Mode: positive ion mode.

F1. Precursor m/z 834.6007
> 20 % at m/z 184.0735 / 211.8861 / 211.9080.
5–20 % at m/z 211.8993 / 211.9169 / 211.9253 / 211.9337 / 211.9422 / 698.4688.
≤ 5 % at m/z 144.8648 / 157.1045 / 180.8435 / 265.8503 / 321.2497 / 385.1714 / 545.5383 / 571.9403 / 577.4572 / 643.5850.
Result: PC 40:6, C48H84NO8P, [M+H]+; phosphatidylcholine by its class-specific fragments. Only the total of carbons and double bonds is known. Eluted at 9.7 min.

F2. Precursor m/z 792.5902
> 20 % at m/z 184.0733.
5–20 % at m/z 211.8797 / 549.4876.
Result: Lipid: PC O-38:6 (C46H82NO7P, [M+H]+). Sum composition; the individual chains are not resolved. Eluted at 11.1 min.
Annotated peaks: 549.4876 C35H65O4+

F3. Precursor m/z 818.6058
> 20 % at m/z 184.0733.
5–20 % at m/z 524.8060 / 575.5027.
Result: Lipid: PC O-40:7 (C48H84NO7P, [M+H]+). Eluted at 11.3 min.
Annotated peaks: 575.5027 C37H67O4+

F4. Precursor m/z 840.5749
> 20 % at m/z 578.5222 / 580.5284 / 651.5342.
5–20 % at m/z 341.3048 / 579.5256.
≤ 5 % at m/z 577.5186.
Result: Level 3: PG 40:6 | C46H79O10P | [M+NH4]+. Eluted at 12.4 min.
Annotated peaks: 341.3048 C21H41O3+

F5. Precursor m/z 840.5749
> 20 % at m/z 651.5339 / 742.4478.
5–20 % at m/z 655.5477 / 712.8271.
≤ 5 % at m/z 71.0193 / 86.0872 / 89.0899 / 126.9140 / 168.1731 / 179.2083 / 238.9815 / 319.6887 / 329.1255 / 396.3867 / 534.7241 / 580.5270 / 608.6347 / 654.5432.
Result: [M+NH4]+ of PG 40:6, C46H79O10P (rule-based lipid annotation). Eluted at 12.8 min.

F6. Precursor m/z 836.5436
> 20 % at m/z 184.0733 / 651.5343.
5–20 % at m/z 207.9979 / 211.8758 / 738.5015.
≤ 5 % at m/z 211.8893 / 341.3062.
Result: Level 3: PS 40:6 | C46H78NO10P | [M+H]+. Eluted at 13.3 min.
Annotated peaks: 341.3062 C21H41O3+

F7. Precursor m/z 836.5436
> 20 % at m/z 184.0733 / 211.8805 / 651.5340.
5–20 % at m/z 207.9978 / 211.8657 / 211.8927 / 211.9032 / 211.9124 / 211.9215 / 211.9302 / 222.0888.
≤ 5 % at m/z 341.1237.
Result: [M+H]+ of PS 40:6, C46H78NO10P (rule-based lipid annotation). Only the total of carbons and double bonds is known. Eluted at 13.7 min.
Annotated peaks: 222.0888 C8H17NO4P+

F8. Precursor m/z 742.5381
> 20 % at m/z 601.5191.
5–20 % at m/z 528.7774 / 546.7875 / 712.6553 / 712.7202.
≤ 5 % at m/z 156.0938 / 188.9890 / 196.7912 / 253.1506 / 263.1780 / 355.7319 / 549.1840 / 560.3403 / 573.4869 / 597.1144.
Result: Lipid: PE 36:3 (C41H76NO8P, [M+H]+). Sum composition; the individual chains are not resolved. Eluted at 13.8 min.
Annotated peaks: 601.5191 C39H69O4+ | 573.4869 C37H65O4+

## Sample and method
Sample origin: Saccharomyces cerevisiae
Acquired on: Q Exactive
Sample: material: yeast lipid extract spiked with target lipid standards; method: LC-MS PRM, Q Exactive HF, C18 reverse phase
Project: MetaboLights MTBLS1376 - GNPS LipidCreator workbench to probe the lipidomic landscape - Targeted lipidomics analysis of S. cerevisiae to determine true and false identification
Tags: GNPS Metabolomics MetaboLights
MassIVE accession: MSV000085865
